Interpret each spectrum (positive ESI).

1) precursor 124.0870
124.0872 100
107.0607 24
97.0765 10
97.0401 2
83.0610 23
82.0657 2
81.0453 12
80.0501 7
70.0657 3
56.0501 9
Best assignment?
Ion formula C6H10N3+; adduct and structure open. Retention 16.8 min.
Assigned peaks: 56.0501: C3H6N+ loss of C3H4N2; 70.0657: C4H8N+ loss of C2H2N2; 80.0501: C5H6N+ loss of CH4N2; 81.0453: C4H5N2+ loss of C2H5N; 82.0657: C5H8N+ loss of CH2N2; 83.0610: C4H7N2+ loss of C2H3N; 97.0765: C5H9N2+ loss of HCN; 107.0607: C6H7N2+ loss of NH3; 124.0872: precursor

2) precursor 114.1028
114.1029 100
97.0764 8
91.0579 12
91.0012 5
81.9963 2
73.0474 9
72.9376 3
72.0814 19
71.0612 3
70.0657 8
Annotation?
Ion formula C5H12N3+; adduct and structure open. Retention 16.8 min.
Possible structures for C5H11N3 [M+H]+ (probability): pyrrolidine-1-carboximidamide, N=C(N)N1CCCC1: 16%; 4,5-dimethyl-4,5-dihydro-1H-imidazol-2-amine, CC1N=C(N)NC1C: 3%; 4,5,6,7-tetrahydro-1H-1,3-diazepin-2-amine, NC1=NCCCCN1: 3%; none of these: 78%
Assigned peaks: 70.0657: C4H8N+ loss of CH4N2; 71.0612: C3H7N2+ loss of C2H5N; 72.0814: C4H10N+ loss of CH2N2; 97.0764: C5H9N2+ loss of NH3; 114.1029: precursor

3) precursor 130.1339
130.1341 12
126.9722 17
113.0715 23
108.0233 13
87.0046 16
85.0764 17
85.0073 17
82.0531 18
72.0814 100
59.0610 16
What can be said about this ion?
Likely formula C6H15N3 ([M+H]+, ion C6H16N3+). Class: Organonitrogen compounds. Retention 16.8 min.
Possible structures for C6H15N3 [M+H]+ (probability): N'-(4-aminobutyl)ethanimidamide, CC(N)=NCCCCN (in silico): 8%; N=CCNCCCCN (in silico): 4%; none of these: 88%
Assigned peaks: 59.0610: C2H7N2+ loss of C4H9N; 72.0814: C4H10N+ loss of C2H6N2; 85.0764: C4H9N2+ loss of C2H7N; 130.1341: precursor

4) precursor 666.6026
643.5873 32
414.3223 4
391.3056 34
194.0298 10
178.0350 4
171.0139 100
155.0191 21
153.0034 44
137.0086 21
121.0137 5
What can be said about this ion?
No confident match or formula. Retention 16.8 min.

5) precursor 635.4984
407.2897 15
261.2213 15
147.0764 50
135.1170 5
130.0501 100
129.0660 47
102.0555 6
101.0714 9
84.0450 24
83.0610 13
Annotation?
Likely formula C37H66N2O6 ([M+H]+, ion C37H67N2O6+). Class: Carboxylic acids and derivatives. Retention 16.8 min.
Possible structures for C37H66N2O6 [M+H]+ (probability): CCCCCC=CCC=CC(CCCCCCC(=O)NC(CCC(N)=O)C(=O)O)OC(=O)CCCCCCCCCCCCC (in silico): 17%; CCC=CCC=CC(CCCCCCCCCC(=O)NC(CCC(N)=O)C(=O)O)OC(=O)CCCCCCCCCCCCC (in silico): 5%; none of these: 78%
Assigned peaks: 83.0610: C4H7N2+; 84.0450: C4H6NO+; 101.0714: C4H9N2O+; 102.0555: C4H8NO2+; 129.0660: C5H9N2O2+; 130.0501: C5H8NO3+; 135.1170: C10H15+; 147.0764: C5H11N2O3+; 261.2213: C18H29O+

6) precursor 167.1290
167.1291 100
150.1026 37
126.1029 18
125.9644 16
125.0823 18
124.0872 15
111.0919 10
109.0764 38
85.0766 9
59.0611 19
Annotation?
Ion formula C8H15N4+; adduct and structure open. Retention 16.9 min.
Assigned peaks: 59.0611: C2H7N2+; 85.0766: C4H9N2+ loss of C4H6N2; 109.0764: C6H9N2+ loss of C2H6N2; 111.0919: C6H11N2+ loss of C2H4N2; 124.0872: C6H10N3+ loss of C2H5N; 125.0823: C5H9N4+ loss of C3H6; 126.1029: C6H12N3+ loss of C2H3N; 150.1026: C8H12N3+ loss of NH3; 167.1291: precursor

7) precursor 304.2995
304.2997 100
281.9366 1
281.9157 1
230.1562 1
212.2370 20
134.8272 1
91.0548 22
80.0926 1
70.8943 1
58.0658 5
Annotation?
Benzododecinium, CCCCCCCCCCCC[N+](C)(C)Cc1ccccc1 or a close isomer (C21H38N, [M]+). Class: Benzene and substituted derivatives. Retention 16.9 min.
Possible structures for C21H38N [M]+ (probability): Benzododecinium, CCCCCCCCCCCC[N+](C)(C)Cc1ccccc1: 95%; none of these: 5%
Assigned peaks: 58.0658: C3H8N+; 91.0548: C7H7+; 212.2370: C14H30N+ loss of C7H8; 304.2997: precursor

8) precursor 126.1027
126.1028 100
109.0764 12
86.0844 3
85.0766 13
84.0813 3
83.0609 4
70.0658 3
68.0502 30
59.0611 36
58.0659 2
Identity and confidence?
Ion formula C6H12N3+; adduct and structure open. Retention 16.9 min.
Assigned peaks: 58.0659: C3H8N+ loss of C3H4N2; 59.0611: C2H7N2+ loss of C4H5N; 68.0502: C4H6N+ loss of C2H6N2; 70.0658: C4H8N+ loss of C2H4N2; 83.0609: C4H7N2+ loss of C2H5N; 84.0813: C5H10N+ loss of CH2N2; 85.0766: C4H9N2+ loss of C2H3N; 109.0764: C6H9N2+ loss of NH3; 126.1028: precursor

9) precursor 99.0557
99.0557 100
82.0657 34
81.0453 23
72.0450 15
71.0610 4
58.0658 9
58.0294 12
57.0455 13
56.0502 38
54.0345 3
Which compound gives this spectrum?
Ion formula C4H7N2O+; adduct and structure open. Retention 16.9 min.
Assigned peaks: 54.0345: C3H4N+ loss of CH3NO; 56.0502: C3H6N+ loss of HNCO; 57.0455: C2H5N2+ loss of C2H2O; 58.0294: C2H4NO+ loss of C2H3N; 71.0610: C3H7N2+ loss of CO; 72.0450: C3H6NO+ loss of HCN; 81.0453: C4H5N2+ loss of H2O; 99.0557: precursor

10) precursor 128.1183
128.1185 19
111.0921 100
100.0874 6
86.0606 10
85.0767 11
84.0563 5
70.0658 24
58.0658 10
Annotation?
Ion formula C6H14N3+; adduct and structure open. Retention 16.9 min.
Possible structures for C6H13N3 [M+H]+ (probability): (2-methyl-1,4,5,6-tetrahydropyrimidin-6-yl)methanamine, CC1=NCCC(CN)N1: 6%; 3-(3-aminopropylamino)propanenitrile, N#CCCNCCCN: 6%; none of these: 88%
Assigned peaks: 58.0658: C3H8N+ loss of C3H6N2; 70.0658: C4H8N+ loss of C2H6N2; 84.0563: C3H6N3+ loss of C3H8; 85.0767: C4H9N2+ loss of C2H5N; 100.0874: C4H10N3+ loss of C2H4; 111.0921: C6H11N2+ loss of NH3; 128.1185: precursor

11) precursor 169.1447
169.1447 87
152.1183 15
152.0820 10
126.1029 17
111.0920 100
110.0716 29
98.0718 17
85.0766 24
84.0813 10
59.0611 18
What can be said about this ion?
Ion formula C8H17N4+; adduct and structure open. Retention 16.9 min.
Assigned peaks: 59.0611: C2H7N2+; 84.0813: C5H10N+ loss of C3H7N3; 85.0766: C4H9N2+ loss of C4H8N2; 98.0718: C4H8N3+ loss of C4H9N; 110.0716: C5H8N3+ loss of C3H9N; 111.0920: C6H11N2+ loss of C2H6N2; 126.1029: C6H12N3+ loss of C2H5N; 152.1183: C8H14N3+ loss of NH3; 169.1447: precursor

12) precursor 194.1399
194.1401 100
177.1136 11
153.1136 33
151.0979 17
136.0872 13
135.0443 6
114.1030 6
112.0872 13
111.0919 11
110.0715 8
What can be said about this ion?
Ion formula C9H16N5+; adduct and structure open. Retention 16.9 min.
Assigned peaks: 110.0715: C5H8N3+ loss of C4H8N2; 111.0919: C6H11N2+ loss of C3H5N3; 112.0872: C5H10N3+ loss of C4H6N2; 114.1030: C5H12N3+ loss of C4H4N2; 136.0872: C7H10N3+ loss of C2H6N2; 151.0979: C7H11N4+ loss of C2H5N; 153.1136: C7H13N4+ loss of C2H3N; 194.1401: precursor

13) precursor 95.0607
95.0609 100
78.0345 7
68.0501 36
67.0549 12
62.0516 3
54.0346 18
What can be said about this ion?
Ion formula C5H7N2+; adduct and structure open. Class: Organonitrogen compounds. Retention 16.9 min.
Assigned peaks: 54.0346: C3H4N+ loss of C2H3N; 68.0501: C4H6N+ loss of HCN; 78.0345: C5H4N+ loss of NH3; 95.0609: precursor

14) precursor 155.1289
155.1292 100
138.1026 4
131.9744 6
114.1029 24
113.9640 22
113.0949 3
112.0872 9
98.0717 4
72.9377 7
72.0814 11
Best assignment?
Ion formula C7H15N4+; adduct and structure open. Retention 16.9 min.
Assigned peaks: 72.0814: C4H10N+ loss of C3H5N3; 98.0717: C4H8N3+ loss of C3H7N; 112.0872: C5H10N3+ loss of C2H5N; 114.1029: C5H12N3+ loss of C2H3N; 138.1026: C7H12N3+ loss of NH3; 155.1292: precursor

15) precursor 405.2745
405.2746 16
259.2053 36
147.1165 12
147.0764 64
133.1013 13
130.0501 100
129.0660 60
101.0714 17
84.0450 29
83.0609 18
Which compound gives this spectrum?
Level 3: related to the [M+H]+ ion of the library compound, CCCCCCCCCCCC(=O)NC(CCC(N)=O)C(=O)O, with +C6H4 (+76.0313 Da). 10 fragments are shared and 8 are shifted. Ion C23H37N2O4+, neutral C23H36N2O4. The link is tentative. Retention 16.9 min.
Assigned peaks: 83.0609: C4H7N2+; 84.0450: C4H6NO+; 101.0714: C4H9N2O+; 129.0660: C5H9N2O2+; 130.0501: C5H8NO3+; 133.1013: C10H13+; 147.0764: C5H11N2O3+; 147.1165: C11H15+; 259.2053: C18H27O+; 405.2746: precursor

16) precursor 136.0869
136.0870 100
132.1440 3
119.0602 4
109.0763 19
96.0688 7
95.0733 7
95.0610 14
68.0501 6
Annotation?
Ion formula C7H10N3+; adduct and structure open. Retention 16.9 min.
Assigned peaks: 68.0501: C4H6N+ loss of C3H4N2; 95.0610: C5H7N2+ loss of C2H3N; 109.0763: C6H9N2+ loss of HCN; 119.0602: C7H7N2+ loss of NH3; 136.0870: precursor

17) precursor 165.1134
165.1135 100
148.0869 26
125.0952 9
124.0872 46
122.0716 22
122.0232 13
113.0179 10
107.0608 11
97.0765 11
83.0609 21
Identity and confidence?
Ion formula C8H13N4+; adduct and structure open. Retention 16.9 min.
Assigned peaks: 83.0609: C4H7N2+ loss of C4H6N2; 97.0765: C5H9N2+ loss of C3H4N2; 107.0608: C6H7N2+ loss of C2H6N2; 122.0716: C6H8N3+ loss of C2H5N; 124.0872: C6H10N3+ loss of C2H3N; 148.0869: C8H10N3+ loss of NH3; 165.1135: precursor

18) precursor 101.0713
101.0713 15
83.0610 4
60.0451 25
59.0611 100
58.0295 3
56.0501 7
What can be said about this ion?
Ion formula C4H9N2O+; adduct and structure open. Retention 17.0 min.
Assigned peaks: 56.0501: C3H6N+ loss of CH3NO; 59.0611: C2H7N2+ loss of C2H2O; 60.0451: C2H6NO+ loss of C2H3N; 101.0713: precursor

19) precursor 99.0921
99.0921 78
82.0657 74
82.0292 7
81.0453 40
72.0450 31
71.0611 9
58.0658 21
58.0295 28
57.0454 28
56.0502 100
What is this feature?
Ion formula C5H11N2+; adduct and structure open. Retention 17.0 min.
Assigned peaks: 56.0502: C3H6N+ loss of C2H5N; 57.0454: C2H5N2+ loss of C3H6; 58.0658: C3H8N+ loss of C2H3N; 71.0611: C3H7N2+ loss of C2H4; 82.0657: C5H8N+ loss of NH3; 99.0921: precursor

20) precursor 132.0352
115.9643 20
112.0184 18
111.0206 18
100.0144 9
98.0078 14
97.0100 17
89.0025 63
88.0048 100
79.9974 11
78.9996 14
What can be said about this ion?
Unknown. Retention 17.0 min.

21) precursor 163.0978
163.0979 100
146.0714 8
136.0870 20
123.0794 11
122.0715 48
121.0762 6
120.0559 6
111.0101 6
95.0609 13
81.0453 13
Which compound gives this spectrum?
Ion formula C8H11N4+; adduct and structure open. Retention 17.0 min.
Assigned peaks: 81.0453: C4H5N2+ loss of C4H6N2; 95.0609: C5H7N2+ loss of C3H4N2; 120.0559: C6H6N3+ loss of C2H5N; 121.0762: C7H9N2+ loss of CH2N2; 122.0715: C6H8N3+ loss of C2H3N; 123.0794: C6H9N3+•; 136.0870: C7H10N3+ loss of HCN; 146.0714: C8H8N3+ loss of NH3; 163.0979: precursor

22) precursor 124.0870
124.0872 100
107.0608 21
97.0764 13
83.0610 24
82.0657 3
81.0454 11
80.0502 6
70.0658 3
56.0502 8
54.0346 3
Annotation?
Ion formula C6H10N3+; adduct and structure open. Co-elutes with scan 17, which gives this ion as a fragment: possibly formed in the source. Retention 17.0 min.
Assigned peaks: 54.0346: C3H4N+ loss of C3H6N2; 56.0502: C3H6N+ loss of C3H4N2; 70.0658: C4H8N+ loss of C2H2N2; 80.0502: C5H6N+ loss of CH4N2; 81.0454: C4H5N2+ loss of C2H5N; 82.0657: C5H8N+ loss of CH2N2; 83.0610: C4H7N2+ loss of C2H3N; 97.0764: C5H9N2+ loss of HCN; 107.0608: C6H7N2+ loss of NH3; 124.0872: precursor

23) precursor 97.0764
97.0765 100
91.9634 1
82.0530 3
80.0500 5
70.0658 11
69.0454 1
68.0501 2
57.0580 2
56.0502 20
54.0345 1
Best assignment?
Ion formula C5H9N2+; adduct and structure open. Retention 17.0 min.
Assigned peaks: 54.0345: C3H4N+ loss of C2H5N; 56.0502: C3H6N+ loss of C2H3N; 68.0501: C4H6N+ loss of CH3N; 69.0454: C3H5N2+ loss of C2H4; 70.0658: C4H8N+ loss of HCN; 80.0500: C5H6N+ loss of NH3; 97.0765: precursor

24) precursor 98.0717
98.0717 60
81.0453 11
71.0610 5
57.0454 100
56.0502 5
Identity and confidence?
Ion formula C4H8N3+; adduct and structure open. Retention 17.0 min.
Assigned peaks: 56.0502: C3H6N+ loss of CH2N2; 57.0454: C2H5N2+ loss of C2H3N; 71.0610: C3H7N2+ loss of HCN; 81.0453: C4H5N2+ loss of NH3; 98.0717: precursor

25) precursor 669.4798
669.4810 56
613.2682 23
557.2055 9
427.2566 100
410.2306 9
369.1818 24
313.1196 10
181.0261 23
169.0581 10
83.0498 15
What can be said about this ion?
Unassigned. Retention 17.0 min.

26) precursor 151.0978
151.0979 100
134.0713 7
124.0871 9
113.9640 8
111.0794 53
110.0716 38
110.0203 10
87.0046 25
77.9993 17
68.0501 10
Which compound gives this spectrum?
Ion formula C7H11N4+; adduct and structure open. Retention 17.1 min.
Assigned peaks: 68.0501: C4H6N+ loss of C3H5N3; 110.0716: C5H8N3+ loss of C2H3N; 124.0871: C6H10N3+ loss of HCN; 134.0713: C7H8N3+ loss of NH3; 151.0979: precursor

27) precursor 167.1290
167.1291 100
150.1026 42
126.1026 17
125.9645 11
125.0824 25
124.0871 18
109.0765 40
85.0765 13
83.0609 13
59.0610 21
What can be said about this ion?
Ion formula C8H15N4+; adduct and structure open. Retention 17.1 min.
Assigned peaks: 59.0610: C2H7N2+; 83.0609: C4H7N2+ loss of C4H8N2; 85.0765: C4H9N2+ loss of C4H6N2; 109.0765: C6H9N2+ loss of C2H6N2; 124.0871: C6H10N3+ loss of C2H5N; 125.0824: C5H9N4+ loss of C3H6; 126.1026: C6H12N3+ loss of C2H3N; 150.1026: C8H12N3+ loss of NH3; 167.1291: precursor

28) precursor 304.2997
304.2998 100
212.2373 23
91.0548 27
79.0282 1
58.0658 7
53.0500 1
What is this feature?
Benzododecinium, CCCCCCCCCCCC[N+](C)(C)Cc1ccccc1 or a close isomer (C21H38N, [M]+). Class: Benzene and substituted derivatives. Retention 17.1 min.
Possible structures for C21H38N [M]+ (probability): Benzododecinium, CCCCCCCCCCCC[N+](C)(C)Cc1ccccc1: 97%; none of these: 3%
Assigned peaks: 58.0658: C3H8N+; 91.0548: C7H7+; 212.2373: C14H30N+ loss of C7H8; 304.2998: precursor

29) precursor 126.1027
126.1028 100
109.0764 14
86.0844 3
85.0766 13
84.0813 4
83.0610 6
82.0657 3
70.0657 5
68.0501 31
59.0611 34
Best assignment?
Ion formula C6H12N3+; adduct and structure open. Retention 17.1 min.
Assigned peaks: 59.0611: C2H7N2+ loss of C4H5N; 68.0501: C4H6N+ loss of C2H6N2; 70.0657: C4H8N+ loss of C2H4N2; 82.0657: C5H8N+ loss of CH4N2; 83.0610: C4H7N2+ loss of C2H5N; 84.0813: C5H10N+ loss of CH2N2; 85.0766: C4H9N2+ loss of C2H3N; 109.0764: C6H9N2+ loss of NH3; 126.1028: precursor

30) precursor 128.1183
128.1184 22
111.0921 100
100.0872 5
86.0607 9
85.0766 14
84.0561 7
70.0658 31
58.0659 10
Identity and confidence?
Ion formula C6H14N3+; adduct and structure open. Retention 17.1 min.
Possible structures for C6H13N3 [M+H]+ (probability): (2-methyl-1,4,5,6-tetrahydropyrimidin-6-yl)methanamine, CC1=NCCC(CN)N1: 12%; 3-(3-aminopropylamino)propanenitrile, N#CCCNCCCN: 6%; none of these: 82%
Assigned peaks: 58.0659: C3H8N+ loss of C3H6N2; 70.0658: C4H8N+ loss of C2H6N2; 84.0561: C3H6N3+ loss of C3H8; 85.0766: C4H9N2+ loss of C2H5N; 100.0872: C4H10N3+ loss of C2H4; 111.0921: C6H11N2+ loss of NH3; 128.1184: precursor

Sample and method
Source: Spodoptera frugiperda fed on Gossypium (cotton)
Mass spectrometer: Q Exactive
Preparation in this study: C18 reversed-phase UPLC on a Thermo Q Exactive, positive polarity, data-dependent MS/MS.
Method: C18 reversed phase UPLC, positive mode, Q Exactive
Material: larval midgut content
Study: Massive Cotton pos gutcontent faeces
